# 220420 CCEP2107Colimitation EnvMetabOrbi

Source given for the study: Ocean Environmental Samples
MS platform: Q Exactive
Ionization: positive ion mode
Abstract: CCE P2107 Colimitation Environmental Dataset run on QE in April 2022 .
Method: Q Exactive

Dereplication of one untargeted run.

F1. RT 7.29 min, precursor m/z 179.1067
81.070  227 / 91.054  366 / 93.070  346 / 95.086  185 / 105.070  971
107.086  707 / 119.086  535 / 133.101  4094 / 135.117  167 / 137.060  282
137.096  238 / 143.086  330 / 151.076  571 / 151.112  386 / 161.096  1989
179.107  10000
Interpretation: C11H15O2+; most likely C11H14O2 as [M+H]+. No structure assigned.
Peak assignments: 179.107: C11H15O2+ precursor; 161.096: C11H13O+ (loss of H2O); 151.112: C10H15O+ (loss of CO); 151.076: C9H11O2+ (loss of C2H4); 143.086: C11H11+ (loss of 2 H2O); 137.096: C9H13O+ (loss of C2H2O); 137.060: C8H9O2+ (loss of C3H6); 135.117: C10H15+ (loss of CO2); 119.086: C9H11+ (loss of C2H4O2); 107.086: C8H11+ (loss of C3H4O2); 105.070: C8H9+ (loss of C3H6O2); 95.086: C7H11+ (loss of C4H4O2); 93.070: C7H9+ (loss of C4H6O2); 91.054: C7H7+ (loss of C4H8O2); 81.070: C6H9+ (loss of C5H6O2)
Structure candidates, most likely first: Loliolide, CC1(C)CC(O)CC2(C)OC(=O)C=C12 as [M+H-H2O]+ (0.19); 4a,7-dimethyl-6,8a-dihydro-5H-chromen-2-one, CC1=CC2OC(=O)C=CC2(C)CC1 as [M+H]+ (0.04); something else (0.77)

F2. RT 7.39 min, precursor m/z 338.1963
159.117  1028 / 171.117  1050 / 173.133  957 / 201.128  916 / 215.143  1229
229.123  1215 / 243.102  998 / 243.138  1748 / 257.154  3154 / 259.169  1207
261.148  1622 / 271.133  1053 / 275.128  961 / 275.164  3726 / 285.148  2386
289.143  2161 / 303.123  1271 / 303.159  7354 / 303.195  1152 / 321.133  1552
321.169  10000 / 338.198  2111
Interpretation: C18H28NO5+; most likely C18H24O5 as [M+NH4]+. No structure assigned.
Peak assignments: 338.198: C18H28NO5+ precursor; 321.169: C18H25O5+ (loss of NH3); 303.159: C18H23O4+ (loss of H2O + NH3); 289.143: C17H21O4+ (loss of CH7NO); 285.148: C18H21O3+ (loss of 2 H2O + NH3); 275.164: C17H23O3+ (loss of CH5NO2); 275.128: C16H19O4+ (loss of C2H9NO); 271.133: C17H19O3+ (loss of CH9NO2); 261.148: C16H21O3+ (loss of C2H7NO2); 259.169: C17H23O2+ (loss of CH5NO3); 257.154: C17H21O2+ (loss of CH7NO3); 243.138: C16H19O2+ (loss of C2H9NO3); 243.102: C15H15O3+ (loss of C3H13NO2); 229.123: C15H17O2+; 215.143: C15H19O+; 201.128: C14H17O+; 173.133: C13H17+; 171.117: C13H15+; 159.117: C12H15+

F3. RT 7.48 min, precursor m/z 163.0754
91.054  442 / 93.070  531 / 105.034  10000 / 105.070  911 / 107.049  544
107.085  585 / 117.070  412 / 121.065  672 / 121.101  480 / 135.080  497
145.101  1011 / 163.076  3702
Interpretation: The ion is C10H11O2+.
Peak assignments: 163.076: C10H11O2+ precursor; 135.080: C9H11O+ (loss of CO); 121.065: C8H9O+ (loss of C2H2O); 117.070: C9H9+ (loss of CH2O2); 107.085: C8H11+ (loss of C2O2); 107.049: C7H7O+ (loss of C3H4O); 105.070: C8H9+ (loss of C2H2O2); 105.034: C7H5O+ (loss of C3H6O); 93.070: C7H9+ (loss of C3H2O2); 91.054: C7H7+ (loss of C3H4O2)

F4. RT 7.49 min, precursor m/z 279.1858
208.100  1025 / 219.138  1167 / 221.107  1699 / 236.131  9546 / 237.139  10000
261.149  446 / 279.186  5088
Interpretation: C19H23N2+; most likely C19H22N2 as [M+H]+. No structure assigned.
Peak assignments: 279.186: C19H23N2+ precursor; 237.139: C16H17N2+ (loss of C3H6); 236.131: C16H16N2+•; 221.107: C15H13N2+ (loss of C4H10); 208.100: C14H12N2+•
Structure candidates for C19H22N2 [M+H]+, most likely first: CCN(c1ccc(-c2cc3ccccc3[nH]2)cc1)C(C)C (in silico) (0.10); something else (0.90)

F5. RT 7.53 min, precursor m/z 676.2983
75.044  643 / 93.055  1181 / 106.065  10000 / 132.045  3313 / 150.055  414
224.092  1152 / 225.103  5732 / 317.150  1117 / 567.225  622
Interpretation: C35H42N5O9+; most likely C35H38N4O9 as [M+NH4]+. No structure assigned.
Peak assignments: 567.225: C32H31N4O6+; 317.150: C17H21N2O4+; 225.103: C14H13N2O+; 224.092: C11H14NO4+; 150.055: C8H8NO2+; 132.045: C8H6NO+; 106.065: C7H8N+; 93.055: C3H9O3+; 75.044: C3H7O2+
Structure candidates for C35H38N4O9 [M+NH4]+, most likely first: O=C(Nc1ccc(Cc2ccc(NC(=O)OCC(O)CO)cc2)cc1)Nc1ccc(Cc2ccc(NC(=O)OCC(O)CO)cc2)cc1 (in silico) (0.20); something else (0.80)

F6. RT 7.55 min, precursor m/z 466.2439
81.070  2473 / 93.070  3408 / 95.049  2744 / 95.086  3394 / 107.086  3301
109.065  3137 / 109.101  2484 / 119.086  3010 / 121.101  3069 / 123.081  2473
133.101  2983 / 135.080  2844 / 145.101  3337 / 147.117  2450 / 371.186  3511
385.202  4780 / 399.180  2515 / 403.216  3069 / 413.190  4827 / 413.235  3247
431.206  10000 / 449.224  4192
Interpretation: C24H36NO8+; most likely C24H32O8 as [M+NH4]+. No structure assigned.
Peak assignments: 431.206: C24H31O7+ (loss of H2O + NH3); 399.180: C23H27O6+ (loss of CH9NO2); 385.202: C23H29O5+ (loss of CH7NO3); 371.186: C22H27O5+ (loss of C2H9NO3); 147.117: C11H15+; 135.080: C9H11O+; 123.081: C8H11O+; 119.086: C9H11+; 109.101: C8H13+; 109.065: C7H9O+; 107.086: C8H11+; 95.086: C7H11+; 95.049: C6H7O+; 93.070: C7H9+; 81.070: C6H9+

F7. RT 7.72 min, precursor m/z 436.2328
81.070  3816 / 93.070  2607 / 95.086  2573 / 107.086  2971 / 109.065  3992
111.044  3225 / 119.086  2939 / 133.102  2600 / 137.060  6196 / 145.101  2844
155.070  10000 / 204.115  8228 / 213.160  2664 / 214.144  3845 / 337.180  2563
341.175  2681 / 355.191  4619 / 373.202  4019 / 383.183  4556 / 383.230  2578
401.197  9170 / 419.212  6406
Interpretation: The ion is C23H34NO7+.
Peak assignments: 401.197: C23H29O6+ (loss of H2O + NH3); 383.230: C20H33NO6+•; 373.202: C22H29O5+ (loss of CH5NO2); 355.191: C22H27O4+ (loss of CH7NO3); 341.175: C21H25O4+ (loss of C2H9NO3); 337.180: C22H25O3+ (loss of CH9NO4); 214.144: C11H20NO3+; 204.115: C13H16O2+•; 155.070: C8H11O3+; 137.060: C8H9O2+; 119.086: C9H11+; 111.044: C6H7O2+; 109.065: C7H9O+; 107.086: C8H11+; 95.086: C7H11+; 93.070: C7H9+; 81.070: C6H9+

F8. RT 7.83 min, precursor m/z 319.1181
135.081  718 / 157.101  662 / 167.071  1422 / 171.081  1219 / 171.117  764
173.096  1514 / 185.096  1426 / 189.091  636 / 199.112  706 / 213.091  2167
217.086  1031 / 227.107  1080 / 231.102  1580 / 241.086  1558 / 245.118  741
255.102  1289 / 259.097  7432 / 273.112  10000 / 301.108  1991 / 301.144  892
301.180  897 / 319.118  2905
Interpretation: C17H19O6+; most likely C17H18O6 as [M+H]+. No structure assigned.
Peak assignments: 319.118: C17H19O6+ precursor; 301.108: C17H17O5+ (loss of H2O); 273.112: C16H17O4+ (loss of CH2O2); 259.097: C15H15O4+ (loss of C2H4O2); 255.102: C16H15O3+ (loss of CH2O2 + H2O); 245.118: C15H17O3+ (loss of C2H2O3); 241.086: C15H13O3+ (loss of C2H6O3); 231.102: C14H15O3+ (loss of C3H4O3); 227.107: C15H15O2+ (loss of C2H4O4); 217.086: C13H13O3+; 213.091: C14H13O2+; 199.112: C14H15O+; 189.091: C12H13O2+; 185.096: C13H13O+; 173.096: C12H13O+; 171.117: C13H15+; 171.081: C12H11O+; 167.071: C9H11O3+; 157.101: C12H13+; 135.081: C9H11O+

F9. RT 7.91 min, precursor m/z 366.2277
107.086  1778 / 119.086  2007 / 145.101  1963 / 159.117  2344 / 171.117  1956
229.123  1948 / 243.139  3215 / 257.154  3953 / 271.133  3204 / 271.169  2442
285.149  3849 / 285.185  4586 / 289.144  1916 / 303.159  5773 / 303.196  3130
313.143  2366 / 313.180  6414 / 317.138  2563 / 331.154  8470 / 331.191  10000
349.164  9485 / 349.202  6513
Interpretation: C20H32NO5+; most likely C20H28O5 as [M+NH4]+. No structure assigned.
Peak assignments: 349.202: C20H29O5+ (loss of NH3); 331.191: C20H27O4+ (loss of H2O + NH3); 313.180: C20H25O3+ (loss of 2 H2O + NH3); 303.196: C19H27O3+ (loss of CH5NO2); 303.159: C18H23O4+ (loss of C2H9NO); 289.144: C17H21O4+ (loss of C3H11NO); 285.185: C19H25O2+ (loss of CH7NO3); 285.149: C18H21O3+ (loss of C2H11NO2); 271.169: C18H23O2+ (loss of C2H9NO3); 271.133: C17H19O3+ (loss of C3H13NO2); 257.154: C17H21O2+; 171.117: C13H15+; 159.117: C12H15+; 119.086: C9H11+; 107.086: C8H11+

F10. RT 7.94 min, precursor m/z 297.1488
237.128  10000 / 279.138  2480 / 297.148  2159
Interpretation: The ion is C19H21O3+.
Peak assignments: 297.148: C19H21O3+ precursor; 279.138: C19H19O2+ (loss of H2O); 237.128: C17H17O+ (loss of C2H4O2)

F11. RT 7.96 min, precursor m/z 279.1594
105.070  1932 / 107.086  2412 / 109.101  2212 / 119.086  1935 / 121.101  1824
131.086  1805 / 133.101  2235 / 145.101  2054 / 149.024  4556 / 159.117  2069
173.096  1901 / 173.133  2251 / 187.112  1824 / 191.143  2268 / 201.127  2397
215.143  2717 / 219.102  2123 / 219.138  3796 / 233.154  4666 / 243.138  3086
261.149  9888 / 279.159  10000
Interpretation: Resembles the [M+H]+ spectrum of parthenolide (C=C1C(=O)OC2C1CCC(C)=CCCC1(C)OC21, m/z 249.1485); the precursor differs by +CH2O. Likely C16H22O4, observed as [M+H]+. The scaffold is a hypothesis.
Peak assignments: 279.159: C16H23O4+ precursor; 261.149: C16H21O3+ (loss of H2O); 243.138: C16H19O2+ (loss of 2 H2O); 233.154: C15H21O2+ (loss of CH2O2); 219.138: C14H19O2+ (loss of C2H4O2); 219.102: C13H15O3+ (loss of C3H8O); 215.143: C15H19O+ (loss of CH2O2 + H2O); 201.127: C14H17O+ (loss of C2H6O3); 191.143: C13H19O+ (loss of C3H4O3); 187.112: C13H15O+ (loss of C3H8O3); 173.096: C12H13O+; 159.117: C12H15+; 131.086: C10H11+; 119.086: C9H11+; 109.101: C8H13+; 107.086: C8H11+; 105.070: C8H9+

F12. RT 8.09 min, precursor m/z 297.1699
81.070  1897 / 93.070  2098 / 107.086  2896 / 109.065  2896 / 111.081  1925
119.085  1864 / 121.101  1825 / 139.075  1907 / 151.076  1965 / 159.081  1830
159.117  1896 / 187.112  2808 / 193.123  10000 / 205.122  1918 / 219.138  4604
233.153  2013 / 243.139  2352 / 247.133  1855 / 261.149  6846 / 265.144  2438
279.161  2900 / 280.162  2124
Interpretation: The ion is C16H25O5+.
Peak assignments: 265.144: C15H21O4+ (loss of CH4O); 261.149: C16H21O3+ (loss of 2 H2O); 247.133: C15H19O3+ (loss of CH6O2); 243.139: C16H19O2+ (loss of 3 H2O); 233.153: C15H21O2+ (loss of CH2O2 + H2O); 219.138: C14H19O2+ (loss of C2H6O3); 205.122: C13H17O2+ (loss of C3H8O3); 193.123: C12H17O2+; 187.112: C13H15O+; 159.117: C12H15+; 159.081: C11H11O+; 151.076: C9H11O2+; 139.075: C8H11O2+; 119.085: C9H11+; 111.081: C7H11O+; 109.065: C7H9O+; 107.086: C8H11+; 93.070: C7H9+; 81.070: C6H9+

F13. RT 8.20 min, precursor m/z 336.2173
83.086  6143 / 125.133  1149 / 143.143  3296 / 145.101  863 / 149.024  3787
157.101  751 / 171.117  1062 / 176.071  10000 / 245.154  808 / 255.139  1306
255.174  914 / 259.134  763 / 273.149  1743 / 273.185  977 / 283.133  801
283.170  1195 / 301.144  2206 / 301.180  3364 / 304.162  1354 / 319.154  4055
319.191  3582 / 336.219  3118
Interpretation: The ion is C19H30NO4+.
Peak assignments: 336.219: C19H30NO4+ precursor; 319.191: C19H27O4+ (loss of NH3); 301.180: C19H25O3+ (loss of H2O + NH3); 283.170: C19H23O2+ (loss of 2 H2O + NH3); 273.185: C18H25O2+ (loss of CH5NO2); 273.149: C17H21O3+ (loss of C2H9NO); 259.134: C16H19O3+ (loss of C3H11NO); 255.174: C18H23O+ (loss of CH7NO3); 255.139: C17H19O2+ (loss of C2H11NO2); 245.154: C16H21O2+ (loss of C3H9NO2); 176.071: C10H10NO2+; 171.117: C13H15+; 157.101: C12H13+; 149.024: C8H5O3+; 143.143: C9H19O+; 125.133: C9H17+; 83.086: C6H11+

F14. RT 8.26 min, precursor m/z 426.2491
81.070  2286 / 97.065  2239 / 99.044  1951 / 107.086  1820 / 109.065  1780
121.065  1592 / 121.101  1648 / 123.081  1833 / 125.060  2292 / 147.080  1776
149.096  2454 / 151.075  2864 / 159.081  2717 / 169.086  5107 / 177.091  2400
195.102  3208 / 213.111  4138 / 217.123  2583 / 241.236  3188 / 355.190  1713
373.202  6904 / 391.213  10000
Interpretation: C22H36NO7+; most likely C22H32O7 as [M+NH4]+. No structure assigned.
Peak assignments: 391.213: C22H31O6+ (loss of H2O + NH3); 373.202: C22H29O5+ (loss of 2 H2O + NH3); 355.190: C22H27O4+ (loss of H9NO3); 217.123: C14H17O2+; 213.111: C11H17O4+; 195.102: C11H15O3+; 177.091: C11H13O2+; 169.086: C9H13O3+; 159.081: C11H11O+; 151.075: C9H11O2+; 149.096: C10H13O+; 147.080: C10H11O+; 125.060: C7H9O2+; 123.081: C8H11O+; 121.065: C8H9O+; 109.065: C7H9O+; 107.086: C8H11+; 99.044: C5H7O2+; 97.065: C6H9O+; 81.070: C6H9+

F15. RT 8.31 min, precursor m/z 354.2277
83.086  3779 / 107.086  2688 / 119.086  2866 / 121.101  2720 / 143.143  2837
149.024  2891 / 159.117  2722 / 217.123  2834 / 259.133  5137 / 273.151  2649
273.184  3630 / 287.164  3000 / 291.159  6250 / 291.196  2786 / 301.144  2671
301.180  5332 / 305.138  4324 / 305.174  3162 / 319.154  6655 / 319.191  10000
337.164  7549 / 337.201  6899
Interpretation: C19H32NO5+; most likely C19H28O5 as [M+NH4]+. No structure assigned.
Peak assignments: 337.201: C19H29O5+ (loss of NH3); 319.191: C19H27O4+ (loss of H2O + NH3); 305.174: C18H25O4+ (loss of CH7NO); 301.180: C19H25O3+ (loss of 2 H2O + NH3); 291.196: C18H27O3+ (loss of CH5NO2); 291.159: C17H23O4+ (loss of C2H9NO); 287.164: C18H23O3+ (loss of CH9NO2); 259.133: C16H19O3+ (loss of C3H13NO2); 159.117: C12H15+; 149.024: C8H5O3+; 143.143: C9H19O+; 119.086: C9H11+; 107.086: C8H11+; 83.086: C6H11+

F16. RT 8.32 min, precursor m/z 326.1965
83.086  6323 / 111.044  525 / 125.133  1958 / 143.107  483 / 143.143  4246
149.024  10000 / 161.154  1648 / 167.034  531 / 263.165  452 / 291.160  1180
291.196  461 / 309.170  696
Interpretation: The ion is C17H28NO5+.
Peak assignments: 309.170: C17H25O5+ (loss of NH3); 291.160: C17H23O4+ (loss of H2O + NH3); 263.165: C16H23O3+ (loss of CH5NO2); 167.034: C8H7O4+; 161.154: C9H21O2+; 149.024: C8H5O3+; 143.143: C9H19O+; 143.107: C8H15O2+; 125.133: C9H17+; 111.044: C6H7O2+; 83.086: C6H11+

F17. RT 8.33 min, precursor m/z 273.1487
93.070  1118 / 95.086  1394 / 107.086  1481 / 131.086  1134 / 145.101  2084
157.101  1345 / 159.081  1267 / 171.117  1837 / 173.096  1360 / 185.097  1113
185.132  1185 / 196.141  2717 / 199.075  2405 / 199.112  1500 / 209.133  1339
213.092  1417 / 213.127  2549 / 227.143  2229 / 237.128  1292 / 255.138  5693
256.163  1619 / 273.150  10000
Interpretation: The ion is C17H21O3+. May be an in-source fragment of F15.
Peak assignments: 273.150: C17H21O3+ precursor; 255.138: C17H19O2+ (loss of H2O); 237.128: C17H17O+ (loss of 2 H2O); 227.143: C16H19O+ (loss of CH2O2); 213.127: C15H17O+ (loss of C2H4O2); 213.092: C14H13O2+ (loss of C3H8O); 209.133: C16H17+ (loss of CH2O2 + H2O); 199.112: C14H15O+ (loss of C3H6O2); 199.075: C13H11O2+ (loss of C4H10O); 185.132: C14H17+ (loss of C3H4O3); 185.097: C13H13O+ (loss of C4H8O2); 173.096: C12H13O+; 171.117: C13H15+; 159.081: C11H11O+; 157.101: C12H13+; 131.086: C10H11+; 107.086: C8H11+; 95.086: C7H11+; 93.070: C7H9+

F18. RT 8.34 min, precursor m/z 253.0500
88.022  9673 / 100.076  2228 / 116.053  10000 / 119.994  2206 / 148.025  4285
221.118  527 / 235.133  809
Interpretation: C8H17N2OS3+; most likely C8H16N2OS3 as [M+H]+. No structure assigned.
Peak assignments: 148.025: C5H10NS2+; 119.994: C3H6NS2+; 116.053: C5H10NS+; 100.076: C5H10NO+; 88.022: C3H6NS+
Structure candidates for C8H16N2OS3 [M+H]+, most likely first: CCN(CC)C(=S)SSC(=O)N(C)C (in silico) (0.07); CCN(CC)C(=O)SSC(=S)N(C)C (in silico) (0.06); something else (0.87)

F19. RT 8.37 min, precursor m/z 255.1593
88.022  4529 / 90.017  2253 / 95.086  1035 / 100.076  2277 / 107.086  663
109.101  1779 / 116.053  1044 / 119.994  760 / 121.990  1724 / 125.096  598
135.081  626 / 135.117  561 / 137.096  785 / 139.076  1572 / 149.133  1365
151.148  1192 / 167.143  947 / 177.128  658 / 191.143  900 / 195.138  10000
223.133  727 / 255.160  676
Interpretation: The ion is C14H23O4+.
Peak assignments: 255.160: C14H23O4+ precursor; 223.133: C13H19O3+ (loss of CH4O); 195.138: C12H19O2+ (loss of C2H4O2); 191.143: C13H19O+ (loss of CH2O2 + H2O); 177.128: C12H17O+ (loss of C2H6O3); 167.143: C11H19O+ (loss of C3H4O3); 151.148: C11H19+; 149.133: C11H17+; 139.076: C8H11O2+; 137.096: C9H13O+; 135.117: C10H15+; 135.081: C9H11O+; 125.096: C8H13O+; 109.101: C8H13+; 107.086: C8H11+; 95.086: C7H11+

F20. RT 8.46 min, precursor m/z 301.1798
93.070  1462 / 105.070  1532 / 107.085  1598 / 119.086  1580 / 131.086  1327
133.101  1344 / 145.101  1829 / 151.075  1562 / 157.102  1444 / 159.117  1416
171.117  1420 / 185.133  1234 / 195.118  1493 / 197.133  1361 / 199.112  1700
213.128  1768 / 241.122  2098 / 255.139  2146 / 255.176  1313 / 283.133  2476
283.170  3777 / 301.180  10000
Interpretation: The ion is C19H25O3+.
Peak assignments: 301.180: C19H25O3+ precursor; 283.170: C19H23O2+ (loss of H2O); 255.176: C18H23O+ (loss of CH2O2); 255.139: C17H19O2+ (loss of C2H6O); 213.128: C15H17O+ (loss of C4H8O2); 199.112: C14H15O+; 197.133: C15H17+; 195.118: C15H15+; 185.133: C14H17+; 171.117: C13H15+; 159.117: C12H15+; 157.102: C12H13+; 151.075: C9H11O2+; 131.086: C10H11+; 119.086: C9H11+; 107.085: C8H11+; 105.070: C8H9+; 93.070: C7H9+
